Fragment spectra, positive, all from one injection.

{"spectrum": "F1", "precursor_mz": 202.1086, "charge_state": "1+", "Mz": [79.0293, 81.0448, 83.0606, 92.0494, 93.0448, 95.0603, 97.0761, 107.0602, 111.0556, 119.0604, 120.0557, 121.0635, 122.0714, 124.0865, 128.1433, 129.1470, 132.0556, 134.0714, 136.0871, 144.0556, 150.0663, 159.0666, 160.0870, 161.0823, 162.0901, 175.0978, 179.0929, 202.1087], "y": [8, 1, 1, 1, 8, 3, 1, 1, 1, 3, 19, 6, 2, 1, 4, 5, 1, 7, 3, 1, 2, 1, 1, 100, 5, 7, 21, 46], "ion": ["C4H3N2+ (C6H9N3 lost)", "", "", "", "C5H5N2+ (C5H7N3 lost)", "", "", "", "", "", "C6H6N3+ (C4H6N2 lost)", "", "", "", "", "", "", "C7H8N3+ (C3H4N2 lost)", "", "", "", "", "", "C8H9N4+ (C2H3N lost)", "", "C9H11N4+ (HCN lost)", "", "C10H12N5+ (precursor)"]}
Interpretation: The ion is C10H12N5+. (p = 0.99). Elutes at 11.7 min.

{"spectrum": "F2", "precursor_mz": 163.0978, "charge_state": "1+", "Mz": [79.0295, 81.0449, 82.0527, 83.0606, 95.0604, 97.0761, 98.0713, 99.0554, 105.0336, 105.0446, 107.0602, 110.0714, 120.0554, 121.0761, 122.0714, 123.0791, 136.0870, 140.0819, 146.0712, 163.0979], "y": [1, 38, 37, 1, 12, 13, 3, 1, 2, 2, 1, 2, 2, 4, 98, 37, 34, 23, 4, 100], "ion": ["", "C4H5N2+ (C4H6N2 lost)", "", "", "C5H7N2+ (C3H4N2 lost)", "C5H9N2+ (C3H2N2 lost)", "", "", "", "", "", "", "", "", "C6H8N3+ (C2H3N lost)", "C6H9N3+•", "C7H10N3+ (HCN lost)", "", "", "C8H11N4+ (precursor)"]}
Interpretation: The ion is C8H11N4+. (p = 1.00). Elutes at 11.7 min.

{"spectrum": "F3", "precursor_mz": 166.1087, "charge_state": "1+", "Mz": [83.0606, 84.0558, 107.0603, 123.0918, 124.0870, 125.0822, 148.0867, 149.0820, 166.1090], "y": [2, 2, 2, 2, 27, 100, 2, 16, 31], "ion": ["", "", "", "", "C6H10N3+ (CH2N2 lost)", "C5H9N4+ (C2H3N lost)", "", "C7H9N4+ (NH3 lost)", "C7H12N5+ (precursor)"]}
Interpretation: The ion is C7H12N5+. (p = 1.00). Elutes at 11.7 min.

{"spectrum": "F4", "precursor_mz": 178.1087, "charge_state": "1+", "Mz": [81.0452, 83.0608, 84.0561, 93.0449, 94.0403, 94.0655, 95.0605, 96.0557, 97.0765, 98.0714, 109.0761, 110.0714, 111.0791, 111.0920, 112.0872, 119.0496, 119.0605, 120.0558, 121.0635, 122.0712, 124.0868, 134.0712, 135.0662, 135.0915, 136.0747, 136.0870, 137.0822, 138.0661, 138.0896, 149.0825, 151.0978, 154.0976, 161.0822, 161.1073, 161.1326, 178.1084], "y": [2, 2, 3, 4, 2, 2, 31, 23, 3, 2, 4, 27, 5, 3, 3, 2, 3, 17, 4, 7, 6, 4, 5, 2, 4, 32, 100, 2, 4, 4, 7, 6, 78, 3, 2, 70], "ion": ["", "", "", "", "", "", "C5H7N2+ (C3H5N3 lost)", "C4H6N3+ (C4H6N2 lost)", "", "", "C6H9N2+ (C2H3N3 lost)", "C5H8N3+ (C3H4N2 lost)", "", "", "", "", "", "C6H6N3+ (C2H6N2 lost)", "", "C6H8N3+ (C2H4N2 lost)", "C6H10N3+ (C2H2N2 lost)", "", "C6H7N4+ (C2H5N lost)", "", "", "C7H10N3+ (CH2N2 lost)", "C6H9N4+ (C2H3N lost)", "", "", "C7H9N4+ (CH3N lost)", "C7H11N4+ (HCN lost)", "", "C8H9N4+ (NH3 lost)", "", "", "C8H12N5+ (precursor)"]}
Interpretation: The ion is C8H12N5+. (p = 1.00). Elutes at 11.8 min.

{"spectrum": "F5", "precursor_mz": 161.0822, "charge_state": "1+", "Mz": [79.0293, 81.0450, 92.0494, 93.0448, 94.0526, 95.0604, 96.0446, 105.0449, 107.0604, 108.0556, 111.0554, 119.0605, 120.0557, 121.0635, 122.0715, 132.0555, 133.0646, 134.0714, 135.0663, 138.0663, 144.0557, 161.0823], "y": [19, 1, 1, 20, 1, 4, 4, 1, 3, 2, 3, 4, 61, 100, 2, 1, 2, 16, 2, 12, 2, 99], "ion": ["C4H3N2+ (C4H6N2 lost)", "", "", "C5H5N2+ (C3H4N2 lost)", "", "", "", "", "", "", "", "C7H7N2+ (CH2N2 lost)", "C6H6N3+ (C2H3N lost)", "C6H7N3+•", "", "", "", "C7H8N3+ (HCN lost)", "", "", "", "C8H9N4+ (precursor)"]}
Interpretation: The ion is C8H9N4+. (p = 1.00). Elutes at 11.7 min.

{"spectrum": "F6", "precursor_mz": 163.0977, "charge_state": "1+", "Mz": [79.0294, 81.0449, 82.0527, 83.0605, 95.0604, 97.0761, 98.0714, 105.0335, 105.0443, 107.0608, 110.0712, 120.0556, 121.0637, 121.0760, 122.0714, 123.0791, 136.0870, 140.0819, 146.0712, 163.0979], "y": [1, 35, 39, 1, 11, 11, 3, 2, 1, 1, 2, 2, 1, 4, 92, 40, 32, 22, 3, 100], "ion": ["", "C4H5N2+ (C4H6N2 lost)", "", "", "C5H7N2+ (C3H4N2 lost)", "C5H9N2+ (C3H2N2 lost)", "", "", "", "", "", "", "", "C7H9N2+ (CH2N2 lost)", "C6H8N3+ (C2H3N lost)", "C6H9N3+•", "C7H10N3+ (HCN lost)", "", "", "C8H11N4+ (precursor)"]}
Interpretation: The ion is C8H11N4+. (p = 1.00). Elutes at 11.6 min.

{"spectrum": "F7", "precursor_mz": 686.1412, "charge_state": "1+", "Mz": [81.0704, 85.0653, 89.0598, 93.0702, 95.0494, 95.0859, 97.0652, 105.0699, 107.0859, 111.0809, 117.0701, 119.0856, 121.0648, 121.1015, 123.0808, 131.0854, 135.0807, 143.0860, 145.1019, 157.1017, 159.1174, 163.1335, 173.1333, 175.1489, 177.1272, 183.1175, 185.1325, 201.1279, 202.1358, 203.1431, 219.1384, 220.1473, 221.1545, 299.0643, 343.1317, 474.9626], "y": [8, 9, 6, 9, 4, 6, 8, 21, 9, 4, 4, 7, 6, 5, 8, 6, 9, 9, 7, 10, 23, 13, 4, 6, 5, 9, 24, 11, 4, 17, 7, 5, 15, 4, 100, 32], "ion": ["C6H9+", "C5H9O+", "C4H9O2+", "", "", "C7H11+", "C6H9O+", "C8H9+", "", "C7H11O+", "", "C9H11+", "C8H9O+", "", "", "C10H11+", "", "", "", "", "", "", "", "", "C12H17O+", "", "", "", "C9H17FN3O+", "C14H19O+", "", "", "", "", "", ""]}
Interpretation: Ion C24H23F3N9O12+; neutral C24H22F3N9O12, RDBE 17; structure open. Elutes at 11.7 min.

{"spectrum": "F8", "precursor_mz": 192.1382, "charge_state": "1+", "Mz": [83.0603, 91.0543, 95.0605, 98.0711, 100.0757, 108.0557, 109.0649, 109.0761, 110.0713, 111.0793, 112.0870, 119.0492, 122.0716, 124.0870, 125.0823, 134.0712, 136.0866, 138.1026, 149.0821, 150.0885, 150.1027, 151.0979, 152.1057, 165.1139, 175.0981, 192.1386], "y": [1, 2, 2, 1, 6, 1, 3, 4, 6, 2, 4, 100, 1, 3, 1, 3, 1, 1, 5, 1, 4, 7, 2, 2, 8, 79], "ion": ["", "", "", "", "C5H10NO+ (C7H8 lost)", "", "", "", "", "", "", "C8H7O+ (C4H11N lost)", "", "", "", "", "", "", "", "", "", "", "", "", "", "C12H18NO+ (precursor)"]}
Interpretation: The ion is C12H18NO+. (p = 1.00). Elutes at 11.7 min.

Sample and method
Source given for the study: environmental samples
MS platform: Q Exactive
Study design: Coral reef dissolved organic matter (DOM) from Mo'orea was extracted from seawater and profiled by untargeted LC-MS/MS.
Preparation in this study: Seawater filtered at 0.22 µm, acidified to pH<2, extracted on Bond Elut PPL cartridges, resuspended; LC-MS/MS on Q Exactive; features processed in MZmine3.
Sample: material: seawater DOM (PPL extract); method: Q Exactive LC-MS/MS, PPL extract; setting: coral reef, Mo'orea
Study: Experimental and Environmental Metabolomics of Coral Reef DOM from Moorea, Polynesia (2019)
